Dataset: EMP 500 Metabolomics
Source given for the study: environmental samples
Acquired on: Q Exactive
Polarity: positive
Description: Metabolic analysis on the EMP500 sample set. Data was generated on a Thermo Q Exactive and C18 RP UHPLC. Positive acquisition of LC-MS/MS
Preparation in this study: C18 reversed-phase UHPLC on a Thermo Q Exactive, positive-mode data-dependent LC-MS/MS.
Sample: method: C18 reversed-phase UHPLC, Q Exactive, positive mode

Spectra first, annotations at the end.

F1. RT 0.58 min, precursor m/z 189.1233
75.055  0.103 <C2H7N2O+>, 86.096  1.000 <C5H12N+>, 132.102  0.601 <C6H14NO2+ (loss of C2H3NO)>, 143.118  0.542 <C7H15N2O+ (loss of CH2O2)>
F2. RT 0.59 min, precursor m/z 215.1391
70.065  0.174 <C4H8N+ pyrrolinium (proline/pyrrolidine immonium)>, 72.081  0.525 <C4H10N+ valine immonium>, 83.049  0.139, 116.071  1.000 <C5H10NO2+ (*N1CCCC1C(=O)O)>, 198.076  0.044, 215.139  0.116 <precursor>
F3. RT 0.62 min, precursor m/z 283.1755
72.081  0.048, 73.029  0.086, 87.044  0.073 <C4H7O2+>, 89.060  1.000 <C4H9O2+>, 105.070  0.048, 133.086  0.469 <C6H13O3+>, 134.097  0.044, 136.076  0.072,
137.079  0.051, 177.112  0.082 <C8H17O4+>, 239.149  0.213 <C10H23O6+ (loss of C2H4O)>, 265.155  0.048, 266.138  0.112
F4. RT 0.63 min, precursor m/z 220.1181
56.965  0.040, 59.050  0.043 <C3H7O+>, 60.045  0.140 <C2H6NO+>, 69.070  0.047 <C5H9+>, 72.045  0.078 <C3H6NO+>, 73.029  0.048 <C3H5O2+>, 85.065  0.085 <C5H9O+>, 86.097  0.124 <C5H12N+>,
87.044  0.174 <C4H7O2+>, 90.055  1.000 <C3H8NO2+>, 95.049  0.063 <C6H7O+>, 98.024  0.059 <C4H4NO2+>, 103.075  0.067 <C5H11O2+>, 116.034  0.164 <C4H6NO3+>, 121.065  0.062 <C8H9O+ (loss of CH9NO4)>, 124.076  0.113 <C7H10NO+ (loss of C2H8O4)>,
125.060  0.066 <C7H9O2+ (loss of C2H9NO3)>, 132.102  0.118 <C6H14NO2+ (loss of C3H4O3)>, 139.075  0.084 <C8H11O2+ (loss of CH7NO3)>, 142.086  0.082 <C7H12NO2+ (loss of C2H6O3)>, 143.070  0.078 <C7H11O3+ (loss of C2H7NO2)>, 149.060  0.064 <C9H9O2+ (loss of H9NO3)>, 167.070  0.098 <C9H11O3+ (loss of 2 H2O + NH3)>, 173.129  0.059,
174.113  0.049 <C8H16NO3+ (loss of CH2O2)>, 184.097  0.277 <C9H14NO3+ (loss of 2 H2O)>, 185.081  0.258 <C9H13O4+ (loss of H2O + NH3)>, 191.059  0.055, 202.107  0.334 <C9H16NO4+ (loss of H2O)>, 220.117  0.317 <precursor>
F5. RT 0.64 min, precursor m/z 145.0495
55.018  0.074 <C3H3O+ (loss of C3H6O3)>, 57.034  0.070 <C3H5O+ (loss of C3H4O3)>, 69.034  0.179 <C4H5O+ (loss of C2H4O3)>, 71.049  0.298 <C4H7O+ (loss of C2H2O3)>, 81.034  0.125 <C5H5O+ (loss of CH2O2 + H2O)>, 81.070  0.097, 83.013  0.046 <C4H3O2+ (loss of C2H6O2)>, 84.960  0.341,
85.028  0.331 <C4H5O2+ (loss of C2H4O2)>, 97.028  0.127 <C5H5O2+ (loss of CH4O2)>, 99.044  1.000 <C5H7O2+ (loss of CH2O2)>, 100.112  0.071, 102.970  0.076, 109.028  0.040 <C6H5O2+ (loss of 2 H2O)>, 121.966  0.059, 122.019  0.277,
127.039  0.305 <C6H7O3+ (loss of H2O)>, 127.075  0.240, 145.050  0.245 <precursor>
F6. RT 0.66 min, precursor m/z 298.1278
70.066  0.103 <C4H8N+>, 73.029  0.085 <C3H5O2+>, 84.081  0.065 <C5H10N+>, 85.029  0.064 <C4H5O2+>, 86.097  0.044 <C5H12N+>, 87.044  0.768 <C4H7O2+>, 89.060  0.062 <C4H9O2+>, 91.054  0.087 <C7H7+>,
103.039  0.042 <C4H7O3+>, 108.044  0.050 <C6H6NO+>, 120.081  0.394 <C8H10N+>, 130.065  0.086 <C9H8N+>, 131.049  0.044 <C9H7O+>, 131.058  0.202, 131.070  0.062 <C6H11O3+>, 132.081  0.190 <C9H10N+>,
144.081  0.074 <C10H10N+>, 156.081  0.082 <C11H10N+>, 162.091  0.040 <C10H12NO+>, 166.086  0.106 <C9H12NO2+>, 175.097  0.122 <C8H15O4+>, 178.086  0.084 <C10H12NO2+>, 192.101  0.078 <C11H14NO2+>, 198.091  0.105 <C13H12NO+>,
216.102  0.138 <C13H14NO2+ (loss of CH6O4)>, 222.077  0.057 <C11H12NO4+ (loss of C3H8O2)>, 234.113  0.996 <C13H16NO3+ (loss of CH2O2 + H2O)>, 235.116  0.050, 252.123  0.131 <C13H18NO4+ (loss of CH2O2)>, 262.107  0.612 <C14H16NO4+ (loss of 2 H2O)>, 264.086  0.046 <C13H14NO5+ (loss of CH6O)>, 280.118  1.000 <C14H18NO5+ (loss of H2O)>,
281.121  0.045
F7. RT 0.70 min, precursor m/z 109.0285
53.039  0.124 <C4H5+ (loss of C2O2)>, 81.034  1.000 <C5H5O+ (loss of CO)>, 81.070  0.048, 87.004  0.332, 109.028  0.299 <precursor>
F8. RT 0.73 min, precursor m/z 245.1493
70.065  1.000 <C4H8N+>, 71.049  0.066 <C4H7O+>, 84.081  0.119 <C5H10N+>, 86.097  0.195 <C5H12N+>, 87.055  0.053, 114.066  0.084, 115.087  0.359 <C5H11N2O+>, 116.071  0.080 <C5H10NO2+>,
125.060  0.055, 125.096  0.083 <C8H13O+>, 132.102  0.115, 139.087  0.079 <C7H11N2O+>, 140.107  0.790 <C8H14NO+>, 142.032  0.054, 146.045  0.058 <C5H8NO4+ (loss of C6H13N)>, 157.097  0.366 <C7H13N2O2+ (loss of C4H8O2)>,
157.134  0.057 <C8H17N2O+ (loss of C3H4O3)>, 158.081  0.067 <C7H12NO3+ (loss of C4H9NO)>, 175.108  0.056 <C7H15N2O3+ (loss of C4H6O)>, 187.096  0.062 <C9H15O4+ (loss of C2H6N2)>, 199.065  0.052, 203.139  0.193 <C9H19N2O3+ (loss of C2H2O)>, 217.074  0.056, 227.140  0.080 <C11H19N2O3+ (loss of H2O)>,
245.149  0.130 <precursor>
F9. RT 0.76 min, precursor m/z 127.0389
69.034  0.043 <C4H5O+ (loss of C2H2O2)>, 81.034  0.369 <C5H5O+ (loss of CH2O2)>, 84.960  0.043, 109.028  1.000 <C6H5O2+ (loss of H2O)>, 127.039  0.550 <precursor>
F10. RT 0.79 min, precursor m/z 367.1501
85.029  0.127 <C4H5O2+>, 103.039  0.042, 130.065  0.218 <C9H8N+>, 131.034  0.043, 132.081  0.132 <C9H10N+>, 144.081  0.331 <C10H10N+>, 146.060  0.328 <C9H8NO+>, 156.081  0.318 <C11H10N+>,
168.081  0.141 <C12H10N+>, 170.060  0.067 <C11H8NO+>, 183.091  0.116 <C12H11N2+>, 184.075  0.044 <C12H10NO+>, 188.070  0.831 <C11H10NO2+>, 202.086  0.152 <C12H12NO2+>, 210.091  0.044 <C14H12NO+>, 217.097  0.077,
218.066  0.127 <C8H12NO6+>, 229.097  1.000 <C13H13N2O2+>, 230.081  0.068 <C13H12NO3+>, 230.101  0.047, 240.102  0.064 <C15H14NO2+>, 254.081  0.061, 258.112  0.196 <C15H16NO3+>, 271.108  0.094,
276.123  0.205 <C15H18NO4+ (loss of C2H5NO3)>, 296.090  0.061, 303.133  0.093 <C16H19N2O4+ (loss of CH2O2 + H2O)>, 313.118  0.045, 331.128  0.197, 332.112  0.417 <C17H18NO6+ (loss of H2O + NH3)>, 349.139  0.472, 367.147  0.048 <precursor>
F11. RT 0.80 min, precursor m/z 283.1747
73.029  0.088, 87.044  0.062 <C4H7O2+>, 89.060  1.000 <C4H9O2+ (*CCOCCO)>, 133.086  0.440 <C6H13O3+ (*CCOCCOCCO)>, 177.112  0.099 <C8H17O4+ (*CCOCCOCCOCCO)>, 239.149  0.183 <C10H23O6+ (loss of C2H4O)>, 266.138  0.048, 283.176  0.074 <precursor>
F12. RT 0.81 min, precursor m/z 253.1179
60.045  0.625 <C2H6NO+>, 70.065  0.064 <C4H8N+>, 84.081  0.052 <C5H10N+>, 87.044  0.132, 87.055  0.042 <C3H7N2O+>, 120.081  0.769 <C8H10N+>, 140.034  0.040, 166.086  1.000 <C9H12NO2+ (loss of C3H5NO2)>,
207.113  0.238 <C11H15N2O2+ (loss of CH2O2)>, 208.169  0.074, 235.109  0.066 <C12H15N2O3+ (loss of H2O)>, 253.118  0.138 <precursor>
F13. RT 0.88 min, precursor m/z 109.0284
53.039  0.149 <C4H5+ (loss of C2O2)>, 81.034  1.000 <C5H5O+ (loss of CO)>, 87.004  0.320, 109.028  0.304 <precursor>
F14. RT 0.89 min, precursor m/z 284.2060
73.029  0.190 <C3H5O2+>, 89.060  1.000 <C4H9O2+>, 133.086  0.543 <C6H13O3+>, 134.097  0.051, 151.097  0.041 <C6H15O4+>, 177.112  0.088, 239.149  0.519 <C10H23O6+ (loss of C2H7N)>, 266.138  0.076
F15. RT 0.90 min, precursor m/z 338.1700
70.065  1.000 <C4H8N+>, 72.081  0.056 <C4H10N+>, 73.029  0.073 <C3H5O2+>, 83.049  0.266 <C5H7O+>, 84.081  0.062 <C5H10N+>, 105.045  0.135 <C6H5N2+>, 106.029  0.418 <C6H4NO+>, 113.071  0.121 <C5H9N2O+>,
114.055  0.378 <C5H8NO2+>, 120.081  0.189 <C8H10N+>, 123.055  0.125 <C6H7N2O+>, 124.039  0.160 <C6H6NO2+>, 127.050  0.055 <C5H7N2O2+>, 136.076  0.054 <C8H10NO+>, 146.059  0.049 <C9H8NO+>, 152.107  0.312 <C9H14NO+>,
174.103  0.058 <C10H12N3+>, 175.086  0.091 <C10H11N2O+>, 188.071  0.087 <C11H10NO2+>, 202.098  0.119 <C11H12N3O+>, 206.093  0.172 <C10H12N3O2+>, 218.092  0.069 <C11H12N3O2+>, 220.108  0.477 <C11H14N3O2+>, 238.119  0.144 <C11H16N3O3+>,
246.088  0.056, 264.097  0.253 <C12H14N3O4+ (loss of C4H10O)>, 320.160  0.686 <C16H22N3O4+ (loss of H2O)>, 338.169  0.068 <precursor>
F16. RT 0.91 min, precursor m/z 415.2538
70.065  0.054, 73.029  0.080, 87.044  0.073 <C4H7O2+>, 89.060  1.000 <C4H9O2+>, 133.086  0.508 <C6H13O3+>, 177.112  0.110 <C8H17O4+>
F17. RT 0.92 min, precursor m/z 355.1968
73.029  0.902 <C3H5O2+>, 89.060  1.000 <C4H9O2+>, 120.080  0.045, 133.086  0.519 <C6H13O3+>, 163.039  0.092 <C9H7O3+>, 177.112  0.090 <C8H17O4+>, 221.056  0.072, 301.118  0.055
F18. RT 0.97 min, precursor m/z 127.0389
69.034  0.044 <C4H5O+ (loss of C2H2O2)>, 81.034  0.375 <C5H5O+ (loss of CH2O2)>, 84.960  0.052, 109.028  1.000 <C6H5O2+ (loss of H2O)>, 110.032  0.042, 127.039  0.196 <precursor>

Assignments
F1 (189.1233): Ion C8H17N2O3+, likely [M+H]+ of C8H16N2O3; structure open. Class: Carboxylic acids and derivatives.
Candidates for C8H16N2O3 [M+H]+, with the chance of each: Gly-Ile, CCC(C)C(NC(=O)CN)C(=O)O, p=0.16; Gly-Leu, CC(C)CC(NC(=O)CN)C(=O)O, p=0.12; something else, p=0.72
F2 (215.1391): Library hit: Valylproline; C10H18N2O3; [M+H]+; O=C(O)C1CCCN1C(=O)C(N)C(C)C.
F3 (283.1755): Level 3: C12H26O7 | [M+H]+ | Hexaethylene glycol or isomer | C(COCCOCCOCCOCCO)OCCO
F4 (220.1181): Composition C9H18NO5+; not identified further. (p = 1.00)
F5 (145.0495): Composition C6H9O4+; not identified further. (p = 1.00)
F6 (298.1278): Ion C14H20NO6+, likely [M+H]+ of C14H19NO6; structure open. Class: Carboxylic acids and derivatives. (p = 0.95).
Candidates for C14H19NO6 [M+H]+, with the chance of each: O=C(O)C(Cc1ccccc1)NCC1(O)OCC(O)C1O, p=0.24; O=C(O)C(Cc1ccccc1)NCC(=O)C(O)C(O)CO, p=0.19; something else, p=0.57
F7 (109.0285): Composition C6H5O2+; not identified further.
Candidates, with the chance of each: 1,4-benzoquinone, O=C1C=CC(=O)C=C1 as [M+H]+, p=0.27; 5-Hydroxymethyl-2-furancarboxaldehyde, O=Cc1ccc(CO)o1 as [M+H-H2O]+, p=0.10; 1,2-Benzoquinone, O=C1C=CC=CC1=O as [M+H]+, p=0.06; something else, p=0.57
F8 (245.1493): Level 3: C11H20N2O4 | [M+H]+ | CCCC(=O)NCCCC(NC(C)=O)C(=O)O or isomer
F9 (127.0389): Composition C6H7O3+; not identified further.
F10 (367.1501): Level 3: C17H22N2O7 | [M+H]+ | 1-beta-D-Glucopyranosyl-L-tryptophan or isomer | OC1C(CO)OC(n2cc(CC(N)C(=O)O)c3ccccc32)C(O)C1O. (Nucleosides, nucleotides, and analogues > Nucleoside and nucleotide analogues)
F11 (283.1747): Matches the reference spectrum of Hexaethylene glycol. Formula C12H26O7, ion [M+H]+, structure OCCOCCOCCOCCOCCOCCO. Belongs to Organic oxygen compounds > Organooxygen compounds.
F12 (253.1179): Tentative: Ser-phe (C12H16N2O4, [M+H]+), NC(CO)C(=O)NC(Cc1ccccc1)C(=O)O, or a close isomer. (Organic acids and derivatives > Carboxylic acids and derivatives)
F13 (109.0284): Composition C6H5O2+; not identified further.
Candidates, with the chance of each: 1,4-benzoquinone, O=C1C=CC(=O)C=C1 as [M+H]+, p=0.27; 5-Hydroxymethyl-2-furancarboxaldehyde, O=Cc1ccc(CO)o1 as [M+H-H2O]+, p=0.10; 1,2-Benzoquinone, O=C1C=CC=CC1=O as [M+H]+, p=0.06; something else, p=0.57
F14 (284.2060): Ion C12H30NO6+, likely [M+NH4]+ of C12H26O6; structure open. Class: Organooxygen compounds. (p = 0.92).
Candidates for C12H26O6 [M+NH4]+, with the chance of each: 3,6,9,12,15-Pentaoxaheptadecan-1-ol, CCOCCOCCOCCOCCOCCO, p=0.54; something else, p=0.46
F15 (338.1700): Ion C16H24N3O5+, likely [M+H]+ of C16H23N3O5; structure open. Class: Carboxylic acids and derivatives.
F16 (415.2538): Level 3: C18H38O10 | [M+H]+ | Nonaethylene glycol or isomer | C(CO)OCCOCCOCCOCCOCCOCCOCCOCCO
F17 (355.1968): Ion C15H31O9+, likely [M+H]+ of C15H30O9; structure open. (p = 0.96).
Candidates for C15H30O9 [M+H]+, with the chance of each: O=COCCOCCOCCOCCOCCOCCOCCO (in silico), p=0.22; something else, p=0.78
F18 (127.0389): Composition C6H7O3+; not identified further.
